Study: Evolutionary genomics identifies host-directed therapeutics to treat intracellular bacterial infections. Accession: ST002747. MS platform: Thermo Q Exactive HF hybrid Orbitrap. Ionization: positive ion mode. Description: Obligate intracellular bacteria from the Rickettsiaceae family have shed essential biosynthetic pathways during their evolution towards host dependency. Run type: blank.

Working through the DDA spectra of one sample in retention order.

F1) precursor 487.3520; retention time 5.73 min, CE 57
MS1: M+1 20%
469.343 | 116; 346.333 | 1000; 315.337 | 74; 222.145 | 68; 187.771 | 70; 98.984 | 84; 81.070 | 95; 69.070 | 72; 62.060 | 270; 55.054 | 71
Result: Precursor ion composition C29H47N2O4+; no structure assigned.
Fragment ions: 55.054 C4H7+; 62.060 C2H8NO+; 69.070 C5H9+; 81.070 C6H9+; 346.333 C23H42N2+•; 469.343 C29H45N2O3+ (loss of H2O)

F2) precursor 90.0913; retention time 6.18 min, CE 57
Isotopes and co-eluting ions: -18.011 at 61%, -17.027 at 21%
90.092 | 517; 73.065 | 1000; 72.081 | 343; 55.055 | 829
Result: The ion is C4H12NO+.
Fragment ions: 55.055 C4H7+ (loss of H2O + NH3); 72.081 C4H10N+ (loss of H2O); 73.065 C4H9O+ (loss of NH3); 90.092 C4H12NO+ (precursor)
Possible structures for C4H11NO [M+H]+ (probability): 4-Amino-1-butanol, NCCCCO 0.12; other 0.88

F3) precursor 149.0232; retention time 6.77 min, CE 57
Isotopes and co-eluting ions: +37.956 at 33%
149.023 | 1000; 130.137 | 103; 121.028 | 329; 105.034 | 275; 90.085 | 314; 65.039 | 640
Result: The ion is C8H5O3+. May be an in-source fragment.
Fragment ions: 65.039 C5H5+ (loss of C3O3); 105.034 C7H5O+ (loss of CO2); 121.028 C7H5O2+ (loss of CO); 149.023 C8H5O3+ (precursor)

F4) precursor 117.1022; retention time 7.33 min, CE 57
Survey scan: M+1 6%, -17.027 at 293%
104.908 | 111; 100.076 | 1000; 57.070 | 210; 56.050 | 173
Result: C5H13N2O+; most likely C5H12N2O as [M+H]+. No structure assigned.
Fragment ions: 56.050 C3H6N+ (loss of C2H7NO); 57.070 C4H9+ (loss of CH4N2O); 100.076 C5H10NO+ (loss of NH3)
Possible structures for C5H12N2O [M+H]+ (probability): N-monoacetylalkane-alpha,omega-diamine, CC(=O)NCCCN 0.36; N-(3-aminopropyl)-N-methylformamide, CN(C=O)CCCN 0.07; other 0.57

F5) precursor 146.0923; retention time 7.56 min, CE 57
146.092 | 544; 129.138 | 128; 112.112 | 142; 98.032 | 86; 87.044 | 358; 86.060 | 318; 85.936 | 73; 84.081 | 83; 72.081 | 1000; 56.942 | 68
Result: C5H12N3O2+; most likely C5H11N3O2 as [M+H]+. No structure assigned. Likely class: Carboxylic acids and derivatives.
Fragment ions: 72.081 C4H10N+ (loss of CH2N2O2); 86.060 C4H8NO+ (loss of CH4N2O); 87.044 C4H7O2+ (loss of CH5N3); 146.092 C5H12N3O2+ (precursor)
Possible structures for C5H11N3O2 [M+H]+ (probability): 4-guanidinobutanoic acid, NC(N)=NCCCC(=O)O 0.42; 4-(hydrazinylmethylideneamino)butanoic acid, NN=CNCCCC(=O)O 0.09; other 0.49
